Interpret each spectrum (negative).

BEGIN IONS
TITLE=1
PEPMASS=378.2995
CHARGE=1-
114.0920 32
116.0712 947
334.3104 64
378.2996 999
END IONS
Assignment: Ion formula C23H40NO3-; adduct and structure open. Estimated probability 1.00. tR 5.3 min. CE 30.
Assigned peaks: 378.2996 C23H40NO3- (precursor); 334.3104 C22H40NO- loss of CO2; 116.0712 C5H10NO2-

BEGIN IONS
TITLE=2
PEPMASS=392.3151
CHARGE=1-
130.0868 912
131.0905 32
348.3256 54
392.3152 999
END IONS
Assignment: Ion formula C24H42NO3-; adduct and structure open. Estimated probability 1.00. tR 5.3 min. CE 30.
Assigned peaks: 392.3152 C24H42NO3- (precursor); 348.3256 C23H42NO- loss of CO2; 130.0868 C6H12NO2-

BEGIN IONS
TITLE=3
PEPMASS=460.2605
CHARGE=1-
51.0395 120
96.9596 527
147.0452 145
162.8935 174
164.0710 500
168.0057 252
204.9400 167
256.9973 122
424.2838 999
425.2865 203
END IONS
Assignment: Likely formula C27H39NO3 ([M+Cl]-, ion C27H39ClNO3-). Estimated probability 0.93. tR 5.3 min. CE 30.
Assigned peaks: 424.2838 C27H38NO3- loss of HCl; 164.0710 C9H10NO2-; 147.0452 C9H7O2-

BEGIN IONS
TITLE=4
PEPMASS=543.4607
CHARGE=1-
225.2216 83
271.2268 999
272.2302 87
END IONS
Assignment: Ion formula C32H63O6-; adduct and structure open. Estimated probability 1.00. tR 5.4 min. CE 30.
Assigned peaks: 271.2268 C16H31O3-; 225.2216 C15H29O-

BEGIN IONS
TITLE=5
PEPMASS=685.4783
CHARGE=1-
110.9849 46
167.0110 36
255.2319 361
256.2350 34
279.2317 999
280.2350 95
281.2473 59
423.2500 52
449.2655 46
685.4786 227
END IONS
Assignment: Ion formula C38H70O8P-; adduct and structure open. Estimated probability 1.00. tR 5.4 min. CE 30.
Assigned peaks: 685.4786 C38H70O8P- (precursor); 449.2655 C22H42O7P-; 423.2500 C20H40O7P-; 281.2473 C18H33O2-; 279.2317 C18H31O2-; 255.2319 C16H31O2-; 110.9849 CH4O4P-

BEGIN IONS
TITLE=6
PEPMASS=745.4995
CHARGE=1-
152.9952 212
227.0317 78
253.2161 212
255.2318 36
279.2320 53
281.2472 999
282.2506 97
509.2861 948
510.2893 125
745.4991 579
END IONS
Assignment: [M-H]- of PG 16:1_18:1, C40H75O10P (rule-based lipid annotation). tR 5.4 min. CE 30.
Assigned peaks: 745.4991 C40H74O10P- (precursor); 509.2861 C24H46O9P-; 281.2472 C18H33O2-; 279.2320 C18H31O2-; 253.2161 C16H29O2-; 227.0317 C6H12O7P-; 152.9952 C3H6O5P-

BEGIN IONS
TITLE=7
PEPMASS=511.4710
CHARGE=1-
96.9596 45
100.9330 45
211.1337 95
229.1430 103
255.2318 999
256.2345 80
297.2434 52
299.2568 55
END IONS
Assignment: Ion formula C32H63O4-; adduct and structure open. Estimated probability 0.96. tR 5.4 min. CE 30.
Assigned peaks: 255.2318 C16H31O2-; 229.1430 C12H21O4-; 211.1337 C12H19O3-

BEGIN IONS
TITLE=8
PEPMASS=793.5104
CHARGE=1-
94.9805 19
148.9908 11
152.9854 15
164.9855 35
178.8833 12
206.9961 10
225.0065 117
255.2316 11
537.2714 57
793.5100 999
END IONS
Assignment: sulfoquinovosyldiacylglycerol; SQDG 32:0; C41H78O12S; [M-H]-. Sum composition; the individual chains are not resolved. tR 5.4 min. CE 30.
Assigned peaks: 793.5100 C41H77O12S- (precursor); 537.2714 C25H45O10S-; 255.2316 C16H31O2-; 225.0065 C6H9O7S-; 206.9961 C6H7O6S-; 164.9855 C4H5O5S-; 152.9854 C3H5O5S-; 148.9908 C4H5O4S-; 94.9805 CH3O3S-

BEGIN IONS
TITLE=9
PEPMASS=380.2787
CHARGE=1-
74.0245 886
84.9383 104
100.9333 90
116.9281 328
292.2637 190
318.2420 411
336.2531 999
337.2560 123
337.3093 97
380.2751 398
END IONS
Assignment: Likely formula C22H39NO4 ([M-H]-, ion C22H38NO4-). Estimated probability 0.95. tR 5.4 min. CE 30.
Assigned peaks: 380.2751 C22H38NO4- (precursor); 336.2531 C20H34NO3- loss of C2H4O; 318.2420 C20H32NO2- loss of C2H6O2; 292.2637 C19H34NO- loss of C3H4O3; 74.0245 C2H4NO2-

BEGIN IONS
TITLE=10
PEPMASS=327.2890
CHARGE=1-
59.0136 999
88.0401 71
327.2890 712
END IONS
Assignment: Ion formula C20H39O3-; adduct and structure open. Estimated probability 1.00. tR 5.4 min. CE 30.
Assigned peaks: 327.2890 C20H39O3- (precursor); 59.0136 C2H3O2-

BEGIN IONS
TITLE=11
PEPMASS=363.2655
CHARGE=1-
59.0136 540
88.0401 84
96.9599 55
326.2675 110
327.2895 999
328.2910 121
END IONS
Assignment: Likely formula C20H40O3 ([M+Cl]-, ion C20H40ClO3-). Estimated probability 0.95. tR 5.4 min. CE 30.
Assigned peaks: 327.2895 C20H39O3- loss of HCl; 59.0136 C2H3O2-

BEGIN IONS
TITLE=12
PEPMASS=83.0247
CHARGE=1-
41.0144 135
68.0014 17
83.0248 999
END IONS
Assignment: Likely formula C3H4N2O ([M-H]-, ion C3H3N2O-). Estimated probability 0.98. tR 5.5 min. CE 30.
Assigned peaks: 83.0248 C3H3N2O- (precursor); 68.0014 C2N2O-•
Ranked candidates for C3H4N2O [M-H]-: 0.43 N-cyanoacetamide, CC(=O)NC#N; 0.57 something else

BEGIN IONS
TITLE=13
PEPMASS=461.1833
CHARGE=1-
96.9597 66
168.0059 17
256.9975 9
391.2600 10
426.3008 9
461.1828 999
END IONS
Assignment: Unassigned. tR 5.5 min. CE 30.

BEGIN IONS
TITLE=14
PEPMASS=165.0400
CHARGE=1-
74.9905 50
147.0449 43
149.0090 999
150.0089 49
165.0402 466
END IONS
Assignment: Not annotated. tR 5.5 min. CE 30.

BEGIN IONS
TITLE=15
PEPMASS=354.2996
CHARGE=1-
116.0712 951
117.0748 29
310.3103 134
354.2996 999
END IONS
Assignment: Ion formula C21H40NO3-; adduct and structure open. Estimated probability 1.00. tR 5.5 min. CE 30.
Assigned peaks: 354.2996 C21H40NO3- (precursor); 310.3103 C20H40NO- loss of CO2; 116.0712 C5H10NO2-

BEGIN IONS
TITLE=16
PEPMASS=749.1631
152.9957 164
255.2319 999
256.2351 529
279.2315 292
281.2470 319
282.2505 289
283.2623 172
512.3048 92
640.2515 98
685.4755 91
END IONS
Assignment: Unknown. tR 5.5 min. CE 30.

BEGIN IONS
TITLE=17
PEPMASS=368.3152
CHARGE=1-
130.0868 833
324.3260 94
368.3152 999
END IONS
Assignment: Ion formula C22H42NO3-; adduct and structure open. Estimated probability 1.00. tR 5.5 min. CE 30.
Assigned peaks: 368.3152 C22H42NO3- (precursor); 324.3260 C21H42NO- loss of CO2; 130.0868 C6H12NO2-

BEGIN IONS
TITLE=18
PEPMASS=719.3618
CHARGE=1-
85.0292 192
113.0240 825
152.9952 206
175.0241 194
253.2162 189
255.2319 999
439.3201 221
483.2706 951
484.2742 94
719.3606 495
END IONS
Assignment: Ion formula C38H55O13-; adduct and structure open. Estimated probability 0.97. tR 5.5 min. CE 30.
Assigned peaks: 719.3606 C38H55O13- (precursor); 439.3201 C29H43O3-; 255.2319 C16H31O2-; 253.2162 C16H29O2-; 175.0241 C6H7O6-; 113.0240 C5H5O3-; 85.0292 C4H5O2-

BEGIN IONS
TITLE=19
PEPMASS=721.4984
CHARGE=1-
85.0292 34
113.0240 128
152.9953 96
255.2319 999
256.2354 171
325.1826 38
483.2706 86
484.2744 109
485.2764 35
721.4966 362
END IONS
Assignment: Fragments are those of a phosphatidylglycerol (or its isomer BMP). Mass fits PG 16:0_16:0, C38H75O10P, as [M-H]-. tR 5.5 min. CE 30.
Assigned peaks: 721.4966 C38H74O10P- (precursor); 483.2706 C22H44O9P-; 255.2319 C16H31O2-; 152.9953 C3H6O5P-; 113.0240 C5H5O3-

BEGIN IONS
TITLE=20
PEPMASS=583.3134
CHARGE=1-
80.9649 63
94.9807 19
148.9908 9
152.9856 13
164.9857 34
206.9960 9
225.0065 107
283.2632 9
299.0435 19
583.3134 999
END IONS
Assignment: Ion formula C27H51O11S-; adduct and structure open. Estimated probability 0.99. tR 5.6 min. CE 30.
Assigned peaks: 583.3134 C27H51O11S- (precursor); 299.0435 C9H15O9S-; 283.2632 C18H35O2-; 225.0065 C6H9O7S-; 206.9960 C6H7O6S-; 164.9857 C4H5O5S-; 152.9856 C3H5O5S-; 148.9908 C4H5O4S-; 94.9807 CH3O3S-; 80.9649 HO3S-

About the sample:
Sample origin: Medicago sativa (alfalfa silage)
Mass spectrometer: Thermo Orbitrap Exploris 120
Study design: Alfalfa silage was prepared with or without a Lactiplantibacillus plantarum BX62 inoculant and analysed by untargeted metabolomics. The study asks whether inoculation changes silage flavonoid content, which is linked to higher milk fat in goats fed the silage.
Sample: method: negative mode; material: alfalfa silage; treatment: Lactiplantibacillus plantarum BX62 inoculation; chromatography: Reversed phase; Phenomenex Kinetex HILIC (50 x 2.1 mm, 2.6 μm); sample source: BX62 Silage
Project: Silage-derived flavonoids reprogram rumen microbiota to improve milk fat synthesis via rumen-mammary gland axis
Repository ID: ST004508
